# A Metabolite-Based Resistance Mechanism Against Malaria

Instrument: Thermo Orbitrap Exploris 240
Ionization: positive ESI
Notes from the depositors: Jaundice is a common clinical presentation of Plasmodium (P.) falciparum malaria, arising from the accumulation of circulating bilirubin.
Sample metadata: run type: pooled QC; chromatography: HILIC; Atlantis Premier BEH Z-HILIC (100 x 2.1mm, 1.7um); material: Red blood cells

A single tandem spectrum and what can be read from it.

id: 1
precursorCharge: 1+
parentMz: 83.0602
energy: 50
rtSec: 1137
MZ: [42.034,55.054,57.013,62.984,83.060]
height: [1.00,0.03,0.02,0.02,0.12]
annotation: ["C2H4N+ (loss of C2H3N)",null,null,null,"C4H7N2+ (precursor)"]
-> Composition C4H7N2+; not identified further. (p = 0.98)
